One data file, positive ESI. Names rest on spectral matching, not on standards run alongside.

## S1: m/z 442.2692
70.065; 20.2 = C4H8N+ / 72.081; 52.5 = C4H10N+ / 84.081; 6.9 = C5H10N+ / 86.097; 16.5 = C5H12N+ / 107.049; 12.4 = C7H7O+ / 116.071; 7.2 = C5H10NO2+ / 205.134; 16.9 = C12H17N2O+ / 206.118; 100.0 = C12H16NO2+ / 207.121; 11.6 / 220.133; 7.1 = C13H18NO2+ / 276.207; 7.8 = C16H26N3O+ / 277.189; 7.0 / 425.244; 6.8 = C25H33N2O4+ (loss of NH3) / 442.270; 58.6 = C25H36N3O4+ (precursor)
Call: Ion C25H36N3O4+, likely [M+H]+ of C25H35N3O4; structure open. Likely class: Phenols. RT = 2.3 min.
Structure candidates for C25H35N3O4 [M+H]+, most likely first: NCCCCN(CCCNC(=O)CCc1ccc(O)cc1)C(=O)CCc1ccc(O)cc1 (in silico), p=0.17 | O=C(CCc1ccc(O)cc1)NCCCCNCCCNC(=O)CCc1ccc(O)cc1 (in silico), p=0.03 | not listed, p=0.80

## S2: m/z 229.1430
69.070; 10.5 = C5H9+ / 93.070; 9.8 = C7H9+ / 105.070; 9.6 = C8H9+ / 107.086; 8.0 = C8H11+ / 109.065; 8.2 = C7H9O+ / 133.101; 100.0 = C10H13+ (loss of C2H8O4) / 134.104; 12.3 / 147.117; 25.7 = C11H15+ (loss of CH6O4) / 151.112; 77.0 = C10H15O+ (loss of C2H6O3) / 152.115; 9.3 / 155.070; 22.6 = C8H11O3+ (loss of C4H10O) / 175.112; 13.7 = C12H15O+ (loss of 3 H2O) / 193.122; 38.2 = C12H17O2+ (loss of 2 H2O) / 211.133; 36.1 = C12H19O3+ (loss of H2O)
Call: Ion C12H21O4+, likely [M+H]+ of C12H20O4; structure open. RT = 2.3 min.
Structure candidates for C12H20O4 [M+H]+, most likely first: 11-hydroxy-9,10-dihydrojasmonic acid, CC(O)CCCC1C(=O)CCC1CC(=O)O, p=0.09 | 12-hydroxy-9,10-dihydrojasmonic acid, O=C(O)CC1CCC(=O)C1CCCCCO, p=0.06 | CCC(O)CCC1C(=O)CCC1CC(=O)O (in silico), p=0.03 | not listed, p=0.82

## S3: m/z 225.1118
91.054; 13.3 = C7H7+ / 117.070; 8.4 = C9H9+ / 119.085; 100.0 = C9H11+ / 120.089; 10.6 / 125.060; 8.1 = C7H9O2+ / 133.101; 26.1 = C10H13+ (loss of C2H4O4) / 137.096; 27.9 = C9H13O+ (loss of C3H4O3) / 147.080; 7.5 = C10H11O+ (loss of C2H6O3) / 161.096; 36.7 = C11H13O+ (loss of CH2O2 + H2O) / 162.099; 5.0 / 165.091; 30.0 = C10H13O2+ (loss of C2H4O2) / 179.106; 38.7 = C11H15O2+ (loss of CH2O2) / 180.110; 5.7 / 189.091; 8.2 = C12H13O2+ (loss of 2 H2O)
Call: The ion is C12H17O4+. RT = 2.2 min

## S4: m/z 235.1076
145.028; 4.9 = C9H5O2+ (loss of C3H10N2O) / 147.092; 11.1 = C9H11N2+ (loss of C3H4O3) / 161.107; 3.3 = C10H13N2+ (loss of C2H2O3) / 173.071; 2.9 = C10H9N2O+ (loss of C2H6O2) / 177.055; 18.4 = C10H9O3+ (loss of C2H6N2) / 189.102; 12.0 = C11H13N2O+ (loss of CH2O2) / 190.105; 1.4 / 191.081; 49.6 = C10H11N2O2+ (loss of C2H4O) / 192.085; 5.7 / 195.065; 1.8 / 217.097; 68.4 = C12H13N2O2+ (loss of H2O) / 218.101; 10.1 / 235.108; 100.0 = C12H15N2O3+ (precursor)
Call: The ion is C12H15N2O3+. RT = 2.4 min

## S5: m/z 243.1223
91.054; 5.7 = C7H7+ / 119.085; 73.7 = C9H11+ / 120.089; 7.6 / 133.101; 18.5 = C10H13+ / 137.096; 21.4 = C9H13O+ / 147.080; 8.1 = C10H11O+ (loss of C2H8O4) / 161.096; 36.3 = C11H13O+ (loss of CH6O4) / 165.091; 63.5 = C10H13O2+ (loss of C2H6O3) / 166.094; 8.0 / 179.107; 100.0 = C11H15O2+ (loss of CH2O2 + H2O) / 180.110; 14.2 / 189.091; 15.1 = C12H13O2+ (loss of 3 H2O) / 207.101; 16.7 = C12H15O3+ (loss of 2 H2O) / 225.112; 13.0 = C12H17O4+ (loss of H2O)
Call: The ion is C12H19O5+. RT = 2.3 min

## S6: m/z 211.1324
69.070; 11.8 = C5H9+ / 71.049; 9.6 = C4H7O+ / 91.054; 14.6 = C7H7+ / 93.070; 12.8 = C7H9+ / 105.070; 13.5 = C8H9+ / 109.065; 9.3 = C7H9O+ / 133.101; 100.0 = C10H13+ (loss of C2H6O3) / 134.104; 13.0 / 147.117; 25.4 = C11H15+ (loss of CH2O2 + H2O) / 151.112; 59.1 = C10H15O+ (loss of C2H4O2) / 155.070; 16.2 = C8H11O3+ (loss of C4H8) / 175.112; 15.4 = C12H15O+ (loss of 2 H2O) / 193.122; 29.7 = C12H17O2+ (loss of H2O) / 211.133; 22.7 = C12H19O3+ (precursor)
Call: Level 2: Jasmonic acid | C12H18O3 | [M+H]+ | CCC=CCC1C(=O)CCC1CC(=O)O. (Fatty Acyls) Co-elutes with S2, which gives this ion as a fragment: possibly formed in the source. RT = 2.3 min

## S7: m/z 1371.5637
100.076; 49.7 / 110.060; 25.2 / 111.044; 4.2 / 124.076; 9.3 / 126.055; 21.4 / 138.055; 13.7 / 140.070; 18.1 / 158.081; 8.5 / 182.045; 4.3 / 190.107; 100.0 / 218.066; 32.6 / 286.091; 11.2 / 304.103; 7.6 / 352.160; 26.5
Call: No confident match or formula. RT = 2.3 min

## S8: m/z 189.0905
72.081; 14.0 / 91.054; 19.7 = C7H7+ (loss of C5H6O2) / 105.070; 10.9 = C8H9+ (loss of C4H4O2) / 117.070; 16.7 = C9H9+ (loss of C3H4O2) / 118.086; 9.5 / 119.085; 9.0 = C9H11+ (loss of C3H2O2) / 120.081; 9.8 / 133.101; 20.1 = C10H13+ (loss of C2O2) / 143.085; 18.7 = C11H11+ (loss of CH2O2) / 147.080; 11.5 = C10H11O+ (loss of C2H2O) / 161.096; 100.0 = C11H13O+ (loss of CO) / 162.055; 38.5 / 162.100; 11.4 / 189.091; 46.7 = C12H13O2+ (precursor)
Call: The ion is C12H13O2+. RT = 2.3 min.
Structure candidates for C12H14O3 [M+H-H2O]+, most likely first: 7-(5-oxocyclopenten-1-yl)hept-5-ynoic acid, O=C(O)CCCC#CCC1=CCCC1=O, p=0.07 | 9-butylidene-8,10-dioxatricyclo[4.3.1.01,6]dec-4-en-7-one, CCCC=C1OC(=O)C23C=CCCC12O3, p=0.03 | not listed, p=0.90

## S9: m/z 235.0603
84.081; 15.7 / 86.097; 11.7 / 107.049; 10.4 = C7H7O+ / 117.070; 21.0 = C9H9+ / 133.065; 85.2 = C9H9O+ / 134.068; 8.8 / 135.117; 19.6 / 145.065; 78.1 = C10H9O+ (loss of C2H2O4) / 161.060; 60.0 = C10H9O2+ (loss of C2H2O3) / 171.044; 12.4 = C11H7O2+ (loss of CH2O2 + H2O) / 189.055; 53.2 = C11H9O3+ (loss of CH2O2) / 199.039; 10.8 = C12H7O3+ (loss of 2 H2O) / 217.050; 10.2 = C12H9O4+ (loss of H2O) / 235.060; 100.0 = C12H11O5+ (precursor)
Call: Formula C12H10O5 ([M+H]+), rings plus double bonds: 8. No structure assigned. RT = 2.2 min

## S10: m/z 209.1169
79.054; 9.8 = C6H7+ / 93.070; 13.3 = C7H9+ / 107.085; 16.6 = C8H11+ / 119.085; 10.2 = C9H11+ (loss of C3H6O3) / 121.065; 12.3 = C8H9O+ (loss of C4H8O2) / 121.101; 100.0 = C9H13+ (loss of C3H4O3) / 122.104; 10.5 / 131.085; 46.0 = C10H11+ (loss of C2H6O3) / 135.117; 15.5 = C10H15+ (loss of C2H2O3) / 145.101; 24.1 = C11H13+ (loss of CH2O2 + H2O) / 149.096; 42.6 = C10H13O+ (loss of C2H4O2) / 163.112; 54.1 = C11H15O+ (loss of CH2O2) / 191.107; 40.6 = C12H15O2+ (loss of H2O) / 209.117; 25.6 = C12H17O3+ (precursor)
Call: The ion is C12H17O3+. RT = 2.3 min

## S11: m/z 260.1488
119.086; 37.1 = C9H11+ / 133.101; 8.8 = C10H13+ / 137.096; 9.2 = C9H13O+ / 147.080; 4.5 = C10H11O+ / 161.096; 22.5 = C11H13O+ (loss of CH9NO4) / 165.091; 56.2 = C10H13O2+ (loss of C2H9NO3) / 166.094; 7.4 / 179.107; 100.0 = C11H15O2+ (loss of CH7NO3) / 180.110; 14.2 / 189.091; 15.2 = C12H13O2+ (loss of H9NO3) / 207.102; 28.0 = C12H15O3+ (loss of 2 H2O + NH3) / 225.112; 49.6 = C12H17O4+ (loss of H2O + NH3) / 226.115; 7.7 / 243.122; 17.6 = C12H19O5+ (loss of NH3)
Call: Ion C12H22NO5+, likely [M+NH4]+ of C12H18O5; structure open. RT = 2.3 min

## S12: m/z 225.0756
91.054; 12.0 = C7H7+ benzyl/tropylium / 93.070; 7.3 = C7H9+ / 119.049; 34.6 = C8H7O+ / 119.085; 3.7 / 121.065; 4.0 / 147.044; 35.7 = C9H7O2+ coumaroyl acylium / 148.047; 4.0 / 165.055; 8.6 = C9H9O3+ (loss of C2H4O2) / 175.039; 82.9 = C10H7O3+ (loss of CH6O2) / 176.042; 11.4 / 179.070; 4.1 = C10H11O3+ (loss of CH2O2) / 192.042; 18.1 = C10H8O4+• / 207.065; 100.0 = C11H11O4+ (loss of H2O) / 208.068; 14.9
Call: Neutral formula C11H12O5 ([M+H]+); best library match Sinapic acid, SMILES COc1cc(C=CC(=O)O)cc(OC)c1O. Belongs to Cinnamic acids and derivatives. RT = 2.4 min

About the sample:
Organism: Mus musculus
Instrument: Q Exactive
Preparation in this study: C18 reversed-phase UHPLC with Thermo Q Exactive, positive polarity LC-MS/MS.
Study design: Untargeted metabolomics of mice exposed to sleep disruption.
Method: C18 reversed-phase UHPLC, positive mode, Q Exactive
Treatment: sleep disruption (group not specified)
Strain: C57BL/6N
Project: ONR MouseStudy
